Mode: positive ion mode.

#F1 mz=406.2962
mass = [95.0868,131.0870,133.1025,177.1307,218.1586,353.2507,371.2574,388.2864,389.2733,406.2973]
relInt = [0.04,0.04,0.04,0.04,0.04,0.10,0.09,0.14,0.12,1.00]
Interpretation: Ion formula probably C24H40NO4+. (p = 0.89). Retention time: 4.0 min.
Fragment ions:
406.2973: C24H40NO4+ (precursor)
389.2733: C24H37O4+ loss of NH3
388.2864: C24H38NO3+ loss of H2O
371.2574: C24H35O3+ loss of H2O + NH3
353.2507: C24H33O2+ loss of 2 H2O + NH3
133.1025: C10H13+
131.0870: C10H11+
95.0868: C7H11+

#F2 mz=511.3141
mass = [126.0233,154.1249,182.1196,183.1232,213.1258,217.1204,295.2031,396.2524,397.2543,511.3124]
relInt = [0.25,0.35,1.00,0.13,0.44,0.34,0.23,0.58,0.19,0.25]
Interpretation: C25H43N4O7+; most likely C25H42N4O7 as [M+H]+. No structure assigned. (p = 0.90). Retention time: 4.0 min.
Fragment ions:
511.3124: C25H43N4O7+ (precursor)
396.2524: C20H34N3O5+
295.2031: C16H27N2O3+
217.1204: C9H17N2O4+
213.1258: C10H17N2O3+
182.1196: C10H16NO2+

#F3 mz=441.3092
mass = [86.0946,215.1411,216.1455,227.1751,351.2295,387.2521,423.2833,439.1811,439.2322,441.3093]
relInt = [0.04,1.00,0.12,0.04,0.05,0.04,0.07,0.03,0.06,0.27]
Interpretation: C22H41N4O5+; most likely C22H40N4O5 as [M+H]+. No structure assigned. (p = 0.94). Retention time: 4.0 min.
Fragment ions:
441.3093: C22H41N4O5+ (precursor)
351.2295: C19H31N2O4+ loss of C3H10N2O
215.1411: C10H19N2O3+
Candidates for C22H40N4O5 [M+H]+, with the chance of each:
0.05 CC(C)CC(N)C(=O)NC(CC(C)C)C(=O)N1CCCC1C(=O)NC(C(=O)O)C(C)C (in silico)
0.03 CCC(C)C(NC(=O)C(N)CC(C)C)C(=O)N1CCCC1C(=O)NC(C(=O)O)C(C)C (in silico)
0.03 CCC(C)C(N)C(=O)NC(CC(C)C)C(=O)N1CCCC1C(=O)NC(C(=O)O)C(C)C (in silico)
0.89 not listed

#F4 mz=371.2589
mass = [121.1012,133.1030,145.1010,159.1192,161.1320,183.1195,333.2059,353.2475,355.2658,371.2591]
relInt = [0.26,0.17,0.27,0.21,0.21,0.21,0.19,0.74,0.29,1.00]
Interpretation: Ion formula C24H35O3+; adduct and structure open. (p = 0.99). Retention time: 4.3 min.
Fragment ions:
371.2591: C24H35O3+ (precursor)
353.2475: C24H33O2+ loss of H2O
161.1320: C12H17+
145.1010: C11H13+
133.1030: C10H13+
121.1012: C9H13+

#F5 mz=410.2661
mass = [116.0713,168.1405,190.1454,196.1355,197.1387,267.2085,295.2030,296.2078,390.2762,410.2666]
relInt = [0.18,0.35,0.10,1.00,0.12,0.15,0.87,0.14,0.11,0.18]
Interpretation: C21H36N3O5+; most likely C21H35N3O5 as [M+H]+. No structure assigned. (p = 0.97). Retention time: 4.4 min.
Fragment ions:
410.2666: C21H36N3O5+ (precursor)
295.2030: C16H27N2O3+
267.2085: C15H27N2O2+
196.1355: C11H18NO2+
190.1454: C9H20NO3+
168.1405: C10H18NO+
116.0713: C5H10NO2+

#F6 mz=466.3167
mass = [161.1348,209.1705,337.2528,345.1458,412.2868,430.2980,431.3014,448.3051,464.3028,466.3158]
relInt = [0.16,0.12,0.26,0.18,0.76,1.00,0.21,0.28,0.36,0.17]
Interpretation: Ion formula C26H44NO6+; adduct and structure open. (p = 1.00). Retention time: 4.4 min.
Fragment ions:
466.3158: C26H44NO6+ (precursor)
448.3051: C26H42NO5+ loss of H2O
430.2980: C26H40NO4+ loss of 2 H2O
412.2868: C26H38NO3+ loss of 3 H2O
337.2528: C24H33O+

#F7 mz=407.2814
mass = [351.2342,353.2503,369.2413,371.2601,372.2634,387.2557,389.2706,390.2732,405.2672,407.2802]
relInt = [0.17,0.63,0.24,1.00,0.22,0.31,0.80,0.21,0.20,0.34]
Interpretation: Ion formula C24H39O5+; adduct and structure open. (p = 1.00). Retention time: 4.6 min.
Fragment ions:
407.2802: C24H39O5+ (precursor)
389.2706: C24H37O4+ loss of H2O
371.2601: C24H35O3+ loss of 2 H2O
353.2503: C24H33O2+ loss of 3 H2O

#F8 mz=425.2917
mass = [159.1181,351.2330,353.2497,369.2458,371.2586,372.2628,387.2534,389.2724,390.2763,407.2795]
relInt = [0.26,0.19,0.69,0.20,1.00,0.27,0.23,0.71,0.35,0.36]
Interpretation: C24H41O6+; most likely C24H40O6 as [M+H]+. No structure assigned. (p = 0.95). Retention time: 4.6 min.
Fragment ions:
407.2795: C24H39O5+ loss of H2O
389.2724: C24H37O4+ loss of 2 H2O
371.2586: C24H35O3+ loss of 3 H2O
353.2497: C24H33O2+ loss of H8O4
159.1181: C12H15+

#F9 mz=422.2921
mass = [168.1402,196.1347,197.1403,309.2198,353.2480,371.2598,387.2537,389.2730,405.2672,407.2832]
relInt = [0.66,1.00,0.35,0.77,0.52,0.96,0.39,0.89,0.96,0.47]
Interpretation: Ion formula probably C24H40NO5+. (p = 0.80). Retention time: 4.8 min.
Fragment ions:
405.2672: C24H37O5+ loss of NH3
387.2537: C24H35O4+ loss of H2O + NH3
309.2198: C22H29O+
196.1347: C11H18NO2+
168.1402: C10H18NO+

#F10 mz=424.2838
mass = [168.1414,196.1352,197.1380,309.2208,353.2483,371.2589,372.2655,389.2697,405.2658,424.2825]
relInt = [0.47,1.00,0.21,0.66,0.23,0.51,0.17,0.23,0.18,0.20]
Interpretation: C22H38N3O5+; most likely C22H37N3O5 as [M+H]+. No structure assigned. (p = 0.95). Retention time: 4.8 min.
Fragment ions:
424.2825: C22H38N3O5+ (precursor)
196.1352: C11H18NO2+

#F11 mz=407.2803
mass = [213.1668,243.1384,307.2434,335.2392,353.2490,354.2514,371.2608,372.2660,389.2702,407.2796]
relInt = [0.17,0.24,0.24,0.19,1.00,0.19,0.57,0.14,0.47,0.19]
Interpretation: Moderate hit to 3-alpha-7-beta-12-keto, CC(CCC(=O)O)C1CCC2C3C(O)CC4CC(O)CCC4(C)C3CC(=O)C12C; C24H38O5 as [M+H]+. The formula is firmer than the structure. Retention time: 5.2 min.
Fragment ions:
407.2796: C24H39O5+ (precursor)
389.2702: C24H37O4+ loss of H2O
371.2608: C24H35O3+ loss of 2 H2O
353.2490: C24H33O2+ loss of 3 H2O
335.2392: C24H31O+ loss of H8O4

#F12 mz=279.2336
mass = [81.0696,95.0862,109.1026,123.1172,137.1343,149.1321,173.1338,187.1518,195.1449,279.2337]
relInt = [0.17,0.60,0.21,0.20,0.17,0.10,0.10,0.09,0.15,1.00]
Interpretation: Ion formula C18H31O2+; adduct and structure open. (p = 0.99). Retention time: 5.4 min.
Fragment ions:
279.2337: C18H31O2+ (precursor)
149.1321: C11H17+
137.1343: C10H17+
123.1172: C9H15+
109.1026: C8H13+
95.0862: C7H11+
81.0696: C6H9+

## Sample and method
Organism or sample type: Mus musculus
Mass spectrometer: maXis
Study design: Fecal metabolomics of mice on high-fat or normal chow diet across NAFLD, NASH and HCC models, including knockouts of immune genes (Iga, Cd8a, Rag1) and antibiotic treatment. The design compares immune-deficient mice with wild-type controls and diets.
Time: 11 months
Genotype: Cd8a knockout
Extract: ethanol-water (9:1)
Material: feces
Strain: C57Bl/6
Method: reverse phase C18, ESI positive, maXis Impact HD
Treatment: high-fat diet
Health: NASH, HCC, CD8KO
Antibiotics: none
Title: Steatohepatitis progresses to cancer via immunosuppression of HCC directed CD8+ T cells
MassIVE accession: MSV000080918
